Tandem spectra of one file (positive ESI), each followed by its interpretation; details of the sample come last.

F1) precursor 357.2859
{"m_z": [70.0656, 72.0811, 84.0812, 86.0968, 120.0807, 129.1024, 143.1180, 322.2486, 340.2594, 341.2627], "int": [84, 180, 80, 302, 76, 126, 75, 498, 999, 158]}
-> Fragment formulas: 340.2594 C18H34N3O3+, 322.2486 C18H32N3O2+, 129.1024 C6H13N2O+, 86.0968 C5H12N+, 72.0811 C4H10N+, 70.0656 C4H8N+. Ion formula C18H37N4O3+; adduct and structure open. Confidence 0.96. Eluted at 10.8 min.
Possible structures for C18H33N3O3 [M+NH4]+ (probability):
  O=C1CCCCCNC(=O)CCCCCNC(=O)CCCCCN1: 0.10
  3,6,9-tris(2-methylpropyl)-1,4,7-triazonane-2,5,8-trione, CC(C)CC1NC(=O)C(CC(C)C)NC(=O)C(CC(C)C)NC1=O (in silico): 0.07
  not listed: 0.83

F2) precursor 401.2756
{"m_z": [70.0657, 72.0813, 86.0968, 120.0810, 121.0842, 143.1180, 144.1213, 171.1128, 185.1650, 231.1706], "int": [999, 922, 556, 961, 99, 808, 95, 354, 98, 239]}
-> Assigned ions: 120.0810 C8H10N+, 70.0657 C4H8N+. C19H37N4O5+; most likely C19H36N4O5 as [M+H]+. No structure assigned. Confidence 0.92. Eluted at 10.8 min.

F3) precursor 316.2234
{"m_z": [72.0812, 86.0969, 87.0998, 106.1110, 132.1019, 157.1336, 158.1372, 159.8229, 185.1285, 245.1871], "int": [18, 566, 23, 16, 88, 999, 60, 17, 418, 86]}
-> C15H30N3O4+; most likely C15H29N3O4 as [M+H]+. No structure assigned. Confidence 1.00. Eluted at 10.9 min.
Possible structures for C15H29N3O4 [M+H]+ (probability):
  Ala-Ile-Ile, CCC(C)C(NC(=O)C(NC(=O)C(C)N)C(C)CC)C(=O)O: 0.08
  Ala-Ile-Leu, CCC(C)C(NC(=O)C(C)N)C(=O)NC(CC(C)C)C(=O)O: 0.06
  Ala-Leu-Ile, CCC(C)C(NC(=O)C(CC(C)C)NC(=O)C(C)N)C(=O)O: 0.05
  Ala-Leu-Leu, CC(C)CC(NC(=O)C(CC(C)C)NC(=O)C(C)N)C(=O)O: 0.03
  not listed: 0.78

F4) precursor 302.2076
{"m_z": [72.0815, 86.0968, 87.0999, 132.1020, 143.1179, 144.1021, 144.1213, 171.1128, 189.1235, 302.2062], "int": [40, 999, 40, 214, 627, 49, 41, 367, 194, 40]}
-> Main product ions: 143.1179 C7H15N2O+, 86.0968 C5H12N+. C14H28N3O4+; most likely C14H27N3O4 as [M+H]+. No structure assigned. Confidence 0.98. Eluted at 10.9 min.
Possible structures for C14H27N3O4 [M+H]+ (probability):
  Gly-Ile-Ile, CCC(C)C(NC(=O)C(NC(=O)CN)C(C)CC)C(=O)O: 0.17
  Gly-Leu-Ile, CCC(C)C(NC(=O)C(CC(C)C)NC(=O)CN)C(=O)O: 0.05
  Gly-Ile-Leu, CCC(C)C(NC(=O)CN)C(=O)NC(CC(C)C)C(=O)O: 0.04
  not listed: 0.74

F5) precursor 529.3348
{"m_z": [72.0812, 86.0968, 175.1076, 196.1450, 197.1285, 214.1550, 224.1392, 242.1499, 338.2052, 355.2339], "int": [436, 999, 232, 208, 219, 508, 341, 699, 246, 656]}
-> Assigned ions: 355.2339 C17H31N4O4+, 242.1499 C11H20N3O3+, 214.1550 C10H20N3O2+, 86.0968 C5H12N+. C24H45N6O7+; most likely C24H44N6O7 as [M+H]+. No structure assigned. Class: Carboxylic acids and derivatives. Confidence 0.99. Eluted at 11.0 min.

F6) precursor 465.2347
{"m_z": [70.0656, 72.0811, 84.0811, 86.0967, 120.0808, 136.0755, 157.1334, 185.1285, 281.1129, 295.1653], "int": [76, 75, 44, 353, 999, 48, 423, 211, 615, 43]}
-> Fragment formulas: 281.1129 C13H17N2O5+, 157.1334 C8H17N2O+, 120.0808 C8H10N+. C22H33N4O7+; most likely C22H32N4O7 as [M+H]+. No structure assigned. Class: Polypeptides. Confidence 0.94. Eluted at 11.0 min.
Possible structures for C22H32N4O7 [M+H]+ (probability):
  CC(C)CC(NC(=O)C(C)N)C(=O)NC(CC(=O)O)C(=O)NC(Cc1ccccc1)C(=O)O (in silico): 0.14
  CCC(C)C(NC(=O)C(C)N)C(=O)NC(CC(=O)O)C(=O)NC(Cc1ccccc1)C(=O)O (in silico): 0.03
  not listed: 0.83

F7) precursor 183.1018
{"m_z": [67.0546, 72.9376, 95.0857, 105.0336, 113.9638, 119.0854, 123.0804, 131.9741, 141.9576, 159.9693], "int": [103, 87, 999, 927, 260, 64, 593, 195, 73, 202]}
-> Main product ions: 123.0804 C8H11O+, 119.0854 C9H11+, 105.0336 C7H5O+, 95.0857 C7H11+, 67.0546 C5H7+. Ion formula C10H15O3+; adduct and structure open. Confidence 0.99. Eluted at 11.1 min.
Possible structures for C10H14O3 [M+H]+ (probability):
  3-oxaspiro[5.5]undecane-2,4-dione, O=C1CC2(CCCCC2)CC(=O)O1: 0.24
  not listed: 0.76

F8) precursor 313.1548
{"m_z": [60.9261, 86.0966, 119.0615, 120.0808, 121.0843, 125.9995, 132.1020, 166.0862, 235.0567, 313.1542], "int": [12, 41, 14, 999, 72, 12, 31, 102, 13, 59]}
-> Fragment formulas: 166.0862 C9H12NO2+, 120.0808 C8H10N+, 86.0966 C5H12N+. [M+H]+ of C18H20N2O3: Phe-Phe, NC(Cc1ccccc1)C(=O)NC(Cc1ccccc1)C(=O)O, or an isomer much like it. Class: Carboxylic acids and derivatives. Confidence 0.94. Eluted at 11.2 min.
Possible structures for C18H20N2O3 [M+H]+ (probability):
  Phe-Phe, NC(Cc1ccccc1)C(=O)NC(Cc1ccccc1)C(=O)O: 0.94
  not listed: 0.06

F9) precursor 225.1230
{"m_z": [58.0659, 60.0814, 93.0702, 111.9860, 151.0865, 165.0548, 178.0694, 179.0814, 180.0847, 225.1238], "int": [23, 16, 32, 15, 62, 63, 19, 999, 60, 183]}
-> Peaks explained: 179.0814 C9H11N2O2+, 165.0548 C9H9O3+, 151.0865 C8H11N2O+. C11H17N2O3+; most likely C11H16N2O3 as [M+H]+. No structure assigned. Confidence 0.93. Eluted at 11.3 min.

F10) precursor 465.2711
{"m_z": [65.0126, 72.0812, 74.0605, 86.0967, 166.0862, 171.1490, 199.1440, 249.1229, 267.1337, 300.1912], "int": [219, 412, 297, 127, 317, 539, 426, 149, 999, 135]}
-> Fragment formulas: 267.1337 C13H19N2O4+, 199.1440 C10H19N2O2+, 171.1490 C9H19N2O+, 166.0862 C9H12NO2+, 74.0605 C3H8NO+, 72.0812 C4H10N+. C23H37N4O6+; most likely C23H36N4O6 as [M+H]+. No structure assigned. Class: Polypeptides. Confidence 0.99. Eluted at 11.3 min.
Possible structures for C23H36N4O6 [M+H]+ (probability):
  CC(C)C(N)C(=O)NC(C(=O)NC(C(=O)NC(Cc1ccccc1)C(=O)O)C(C)O)C(C)C (in silico): 0.12
  not listed: 0.88

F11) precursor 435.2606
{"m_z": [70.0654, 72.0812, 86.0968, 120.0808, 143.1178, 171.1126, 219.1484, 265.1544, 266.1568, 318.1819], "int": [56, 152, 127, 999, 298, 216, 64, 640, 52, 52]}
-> Fragment formulas: 265.1544 C14H21N2O3+, 120.0808 C8H10N+. C22H35N4O5+; most likely C22H34N4O5 as [M+H]+. No structure assigned. Class: Polypeptides. Confidence 0.99. Eluted at 11.4 min.

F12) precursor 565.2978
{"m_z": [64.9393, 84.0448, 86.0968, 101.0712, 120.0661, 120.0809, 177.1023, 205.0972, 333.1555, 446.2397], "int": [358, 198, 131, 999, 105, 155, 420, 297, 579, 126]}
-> Peaks explained: 205.0972 C11H13N2O2+, 177.1023 C10H13N2O+, 120.0809 C8H10N+, 101.0712 C4H9N2O+, 86.0968 C5H12N+, 84.0448 C4H6NO+. C26H41N6O8+; most likely C26H40N6O8 as [M+H]+. No structure assigned. Class: Carboxylic acids and derivatives. Confidence 0.99. Eluted at 11.7 min.

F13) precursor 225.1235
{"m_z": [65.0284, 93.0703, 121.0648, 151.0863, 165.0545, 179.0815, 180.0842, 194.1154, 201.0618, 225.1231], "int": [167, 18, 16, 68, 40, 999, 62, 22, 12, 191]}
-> Peaks explained: 179.0815 C9H11N2O2+, 151.0863 C8H11N2O+. C11H17N2O3+; most likely C11H16N2O3 as [M+H]+. No structure assigned. Confidence 0.92. Eluted at 11.7 min.

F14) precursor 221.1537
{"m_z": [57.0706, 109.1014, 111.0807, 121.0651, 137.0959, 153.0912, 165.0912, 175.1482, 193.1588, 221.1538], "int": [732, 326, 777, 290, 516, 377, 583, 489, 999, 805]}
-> Fragments: 193.1588 C13H21O+, 175.1482 C13H19+, 165.0912 C10H13O2+, 137.0959 C9H13O+, 111.0807 C7H11O+, 57.0706 C4H9+. Ion formula C14H21O2+; adduct and structure open. Confidence 1.00. Eluted at 11.8 min.

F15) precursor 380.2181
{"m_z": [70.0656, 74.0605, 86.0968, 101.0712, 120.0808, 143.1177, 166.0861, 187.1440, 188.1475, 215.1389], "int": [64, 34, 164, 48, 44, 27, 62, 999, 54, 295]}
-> Fragments: 215.1389 C10H19N2O3+, 187.1440 C9H19N2O2+, 86.0968 C5H12N+, 70.0656 C4H8N+. C19H30N3O5+; most likely C19H29N3O5 as [M+H]+. No structure assigned. Class: Polypeptides. Confidence 0.99. Eluted at 11.8 min.
Possible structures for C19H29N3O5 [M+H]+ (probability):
  Thr-Ile-Phe, CCC(C)C(NC(=O)C(N)C(C)O)C(=O)NC(Cc1ccccc1)C(=O)O: 0.44
  Thr-Leu-Phe, CC(C)CC(NC(=O)C(N)C(C)O)C(=O)NC(Cc1ccccc1)C(=O)O: 0.07
  not listed: 0.49

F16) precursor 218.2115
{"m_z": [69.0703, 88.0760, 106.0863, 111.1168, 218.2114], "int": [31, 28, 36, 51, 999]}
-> Fragments: 111.1168 C8H15+, 106.0863 C4H12NO2+. Ion formula C12H28NO2+; adduct and structure open. Confidence 1.00. Eluted at 12.0 min.
Possible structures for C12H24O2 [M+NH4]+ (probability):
  Dodecanoic acid, CCCCCCCCCCCC(=O)O: 0.30
  not listed: 0.70

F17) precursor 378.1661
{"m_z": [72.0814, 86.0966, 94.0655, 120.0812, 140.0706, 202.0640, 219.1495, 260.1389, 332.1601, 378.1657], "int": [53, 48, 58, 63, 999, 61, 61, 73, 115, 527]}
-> Assigned ions: 332.1601 C17H22N3O4+, 260.1389 C14H18N3O2+, 140.0706 C7H10NO2+, 120.0812 C8H10N+. C18H24N3O6+; most likely C18H23N3O6 as [M+H]+. No structure assigned. Confidence 0.72. Eluted at 12.0 min.

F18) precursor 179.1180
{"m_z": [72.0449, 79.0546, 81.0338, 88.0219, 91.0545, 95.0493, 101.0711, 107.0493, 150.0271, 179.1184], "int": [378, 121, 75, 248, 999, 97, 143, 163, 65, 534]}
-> Peaks explained: 107.0493 C7H7O+, 101.0711 C4H9N2O+, 91.0545 C7H7+, 72.0449 C3H6NO+. Ion formula C10H15N2O+; adduct and structure open. Class: Benzene and substituted derivatives. Confidence 1.00. Eluted at 12.1 min.

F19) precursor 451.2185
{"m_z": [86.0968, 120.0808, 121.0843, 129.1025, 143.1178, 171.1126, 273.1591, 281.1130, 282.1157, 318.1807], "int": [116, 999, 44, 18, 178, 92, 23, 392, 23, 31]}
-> Peaks explained: 281.1130 C13H17N2O5+, 120.0808 C8H10N+. C21H31N4O7+; most likely C21H30N4O7 as [M+H]+. No structure assigned. Class: Polypeptides. Confidence 0.99. Eluted at 12.1 min.

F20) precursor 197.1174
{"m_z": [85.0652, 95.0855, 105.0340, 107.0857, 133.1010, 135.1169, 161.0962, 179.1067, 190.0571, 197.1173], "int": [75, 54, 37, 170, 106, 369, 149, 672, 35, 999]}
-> Main product ions: 179.1067 C11H15O2+, 161.0962 C11H13O+, 135.1169 C10H15+, 107.0857 C8H11+. C11H16O3, [M+H]+: Loliolide or an isomer (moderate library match). CC1(C)CC(O)CC2(C)OC(=O)C=C12. Compound class: Benzofurans. Eluted at 12.3 min.

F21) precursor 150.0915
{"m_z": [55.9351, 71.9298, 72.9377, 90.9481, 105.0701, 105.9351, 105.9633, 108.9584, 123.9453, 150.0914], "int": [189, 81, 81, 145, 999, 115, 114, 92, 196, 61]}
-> Ion formula C9H12NO+; adduct and structure open. Confidence 0.92. Eluted at 12.3 min.

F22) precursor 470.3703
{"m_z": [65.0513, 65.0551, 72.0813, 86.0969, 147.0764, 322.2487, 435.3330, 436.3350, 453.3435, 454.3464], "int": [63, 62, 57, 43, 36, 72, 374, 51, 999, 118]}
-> Fragment formulas: 453.3435 C24H45N4O4+, 435.3330 C24H43N4O3+, 322.2487 C18H32N3O2+, 72.0813 C4H10N+. C24H48N5O4+; most likely C24H44N4O4 as [M+NH4]+. No structure assigned. Confidence 0.75. Eluted at 12.3 min.
Possible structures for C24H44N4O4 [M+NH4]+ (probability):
  O=C1CCCCCNC(=O)CCCCCNC(=O)CCCCCNC(=O)CCCCCN1: 0.34
  CC(C)CC1NC(=O)C(CC(C)C)NC(=O)C(CC(C)C)NC(=O)C(CC(C)C)NC1=O: 0.06
  not listed: 0.60

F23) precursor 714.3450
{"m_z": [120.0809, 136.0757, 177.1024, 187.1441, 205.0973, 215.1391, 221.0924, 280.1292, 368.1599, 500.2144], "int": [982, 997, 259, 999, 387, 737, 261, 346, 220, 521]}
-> Assigned ions: 187.1441 C9H19N2O2+, 136.0757 C8H10NO+, 120.0809 C8H10N+. C34H48N7O10+; most likely C34H47N7O10 as [M+H]+. No structure assigned. Confidence 0.97. Eluted at 12.3 min.

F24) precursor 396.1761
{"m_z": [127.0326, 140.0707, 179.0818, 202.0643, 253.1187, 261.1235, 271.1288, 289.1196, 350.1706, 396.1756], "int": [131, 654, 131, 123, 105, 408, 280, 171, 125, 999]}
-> Peaks explained: 350.1706 C17H24N3O5+, 289.1196 C15H17N2O4+, 271.1288 C12H19N2O5+, 261.1235 C14H17N2O3+, 179.0818 C9H11N2O2+, 140.0707 C7H10NO2+. Ion formula C18H26N3O7+; adduct and structure open. Confidence 0.96. Eluted at 12.3 min.

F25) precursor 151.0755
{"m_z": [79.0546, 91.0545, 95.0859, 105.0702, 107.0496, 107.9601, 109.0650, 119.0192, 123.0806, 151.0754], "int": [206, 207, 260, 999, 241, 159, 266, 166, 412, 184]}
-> Peaks explained: 123.0806 C8H11O+, 109.0650 C7H9O+, 105.0702 C8H9+. Ion formula C9H11O2+; adduct and structure open. Confidence 1.00. Eluted at 12.5 min.

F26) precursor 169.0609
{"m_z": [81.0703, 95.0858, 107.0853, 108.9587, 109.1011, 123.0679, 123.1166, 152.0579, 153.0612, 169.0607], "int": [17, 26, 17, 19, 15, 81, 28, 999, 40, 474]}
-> C7H9N2O3+; most likely C7H8N2O3 as [M+H]+. No structure assigned. Class: Benzene and substituted derivatives. Confidence 1.00. Eluted at 12.6 min.
Possible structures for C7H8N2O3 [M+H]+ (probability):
  2-methoxy-5-nitroaniline, COc1ccc([N+](=O)[O-])cc1N: 0.35
  2-Methoxy-4-nitroaniline, COc1cc([N+](=O)[O-])ccc1N: 0.27
  not listed: 0.38

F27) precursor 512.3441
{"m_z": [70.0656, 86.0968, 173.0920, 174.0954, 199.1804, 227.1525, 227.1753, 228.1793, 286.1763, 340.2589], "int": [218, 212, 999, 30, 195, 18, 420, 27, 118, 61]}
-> Peaks explained: 227.1753 C12H23N2O2+, 173.0920 C7H13N2O3+. C25H46N5O6+; most likely C25H45N5O6 as [M+H]+. No structure assigned. Class: Polypeptides. Confidence 0.99. Eluted at 12.7 min.

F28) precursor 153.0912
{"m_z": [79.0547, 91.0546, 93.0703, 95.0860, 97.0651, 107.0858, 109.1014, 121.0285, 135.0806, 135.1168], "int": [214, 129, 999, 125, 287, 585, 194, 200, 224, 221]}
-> C9H13O2+; most likely C9H12O2 as [M+H]+. No structure assigned. Confidence 0.74. Eluted at 12.7 min.
Possible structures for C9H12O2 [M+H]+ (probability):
  2-Propenyl 2,4-hexadienoate, C=CCOC(=O)C=CC=CC: 0.07
  [(2Z,4Z)-hepta-2,4,6-trienyl] acetate, C=CC=CC=CCOC(C)=O: 0.04
  not listed: 0.89

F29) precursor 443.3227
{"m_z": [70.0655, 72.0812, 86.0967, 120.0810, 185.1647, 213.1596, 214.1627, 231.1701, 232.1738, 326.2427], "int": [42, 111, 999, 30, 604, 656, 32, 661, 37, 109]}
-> Assigned ions: 231.1701 C11H23N2O3+, 213.1596 C11H21N2O2+, 86.0967 C5H12N+. C22H43N4O5+; most likely C22H42N4O5 as [M+H]+. No structure assigned. Class: Polypeptides. Confidence 0.97. Eluted at 12.8 min.
Possible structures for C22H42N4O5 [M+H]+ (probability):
  CC(C)CC(NC(=O)C(NC(=O)C(CC(C)C)NC(=O)C(N)C(C)C)C(C)C)C(=O)O: 0.11
  not listed: 0.89

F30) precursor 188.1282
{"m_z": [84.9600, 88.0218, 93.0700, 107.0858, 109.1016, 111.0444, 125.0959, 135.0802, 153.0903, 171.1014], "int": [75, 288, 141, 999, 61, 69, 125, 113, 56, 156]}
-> Fragments: 171.1014 C9H15O3+, 107.0858 C8H11+, 93.0700 C7H9+. C9H18NO3+; most likely C9H14O3 as [M+NH4]+. No structure assigned. Confidence 0.95. Eluted at 12.8 min.

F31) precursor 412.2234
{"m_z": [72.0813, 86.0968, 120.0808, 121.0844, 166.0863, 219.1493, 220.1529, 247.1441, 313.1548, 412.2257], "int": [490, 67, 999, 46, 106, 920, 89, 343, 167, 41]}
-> Fragment formulas: 219.1493 C13H19N2O+, 120.0808 C8H10N+. C23H30N3O4+; most likely C23H29N3O4 as [M+H]+. No structure assigned. Confidence 0.99. Eluted at 12.8 min.
Possible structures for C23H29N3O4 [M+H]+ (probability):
  Val-Phe-Phe, CC(C)C(N)C(=O)NC(Cc1ccccc1)C(=O)NC(Cc1ccccc1)C(=O)O: 0.30
  Phe-Val-Phe, CC(C)C(NC(=O)C(N)Cc1ccccc1)C(=O)NC(Cc1ccccc1)C(=O)O: 0.04
  not listed: 0.66

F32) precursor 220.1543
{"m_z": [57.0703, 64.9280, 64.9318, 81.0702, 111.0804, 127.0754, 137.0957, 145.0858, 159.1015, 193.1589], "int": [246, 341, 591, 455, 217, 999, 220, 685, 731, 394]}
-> Peaks explained: 159.1015 C8H15O3+, 145.0858 C7H13O3+, 137.0957 C9H13O+, 127.0754 C7H11O2+, 81.0702 C6H9+, 57.0703 C4H9+. Ion formula C10H22NO4+; adduct and structure open. Confidence 0.97. Eluted at 12.9 min.

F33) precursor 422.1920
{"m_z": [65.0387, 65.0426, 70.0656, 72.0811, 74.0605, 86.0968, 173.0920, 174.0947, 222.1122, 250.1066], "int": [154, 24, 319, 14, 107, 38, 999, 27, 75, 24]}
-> Fragments: 173.0920 C7H13N2O3+, 70.0656 C4H8N+. C20H28N3O7+; most likely C20H27N3O7 as [M+H]+. No structure assigned. Class: Carboxylic acids and derivatives. Confidence 0.93. Eluted at 12.9 min.

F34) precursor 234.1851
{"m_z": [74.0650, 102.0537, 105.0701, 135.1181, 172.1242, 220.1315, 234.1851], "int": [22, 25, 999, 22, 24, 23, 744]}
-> Ion formula C15H24NO+; adduct and structure open. Confidence 0.96. Eluted at 12.9 min.

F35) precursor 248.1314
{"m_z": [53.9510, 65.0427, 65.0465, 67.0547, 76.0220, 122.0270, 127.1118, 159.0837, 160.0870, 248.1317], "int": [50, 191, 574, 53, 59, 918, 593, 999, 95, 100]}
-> Fragment formulas: 159.0837 C8H15OS+, 127.1118 C8H15O+, 122.0270 C3H8NO2S+, 76.0220 C2H6NS+. C11H22NO3S+; most likely C11H21NO3S as [M+H]+. No structure assigned. Class: Carboxylic acids and derivatives. Confidence 0.95. Eluted at 13.1 min.
Possible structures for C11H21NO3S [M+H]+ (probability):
  CCCCCC(=O)CCSCC(N)C(=O)O (in silico): 0.10
  not listed: 0.90

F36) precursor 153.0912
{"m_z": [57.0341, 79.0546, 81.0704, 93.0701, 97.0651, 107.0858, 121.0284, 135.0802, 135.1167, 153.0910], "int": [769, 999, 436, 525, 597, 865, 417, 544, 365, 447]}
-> Fragment formulas: 107.0858 C8H11+, 79.0546 C6H7+. C9H13O2+; most likely C9H12O2 as [M+H]+. No structure assigned. Confidence 0.75. Eluted at 13.2 min.
Possible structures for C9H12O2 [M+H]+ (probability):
  2-Propenyl 2,4-hexadienoate, C=CCOC(=O)C=CC=CC: 0.07
  [(2Z,4Z)-hepta-2,4,6-trienyl] acetate, C=CC=CC=CCOC(C)=O: 0.04
  not listed: 0.89

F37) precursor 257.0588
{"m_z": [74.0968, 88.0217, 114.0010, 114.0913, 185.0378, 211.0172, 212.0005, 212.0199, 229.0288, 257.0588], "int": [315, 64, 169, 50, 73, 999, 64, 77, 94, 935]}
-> Best formula C10H12N2O4S as [M+H]+; not identified further. Eluted at 13.3 min.

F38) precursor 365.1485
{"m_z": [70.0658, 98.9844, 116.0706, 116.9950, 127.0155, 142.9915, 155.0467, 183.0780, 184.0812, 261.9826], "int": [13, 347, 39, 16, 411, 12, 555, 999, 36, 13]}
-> Fragments: 183.0780 C6H16O4P+, 155.0467 C4H12O4P+, 127.0155 C2H8O4P+. Ion formula C12H31O8P2+; adduct and structure open. Class: Organic phosphoric acids and derivatives. Confidence 1.00. Eluted at 13.3 min.

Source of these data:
Source: Pavona decussata
MS platform: ThermoTM Q-ExactiveTM mass spectrometer
Preparation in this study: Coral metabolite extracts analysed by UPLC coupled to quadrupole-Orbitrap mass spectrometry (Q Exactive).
Sample metadata: material: coral
Project: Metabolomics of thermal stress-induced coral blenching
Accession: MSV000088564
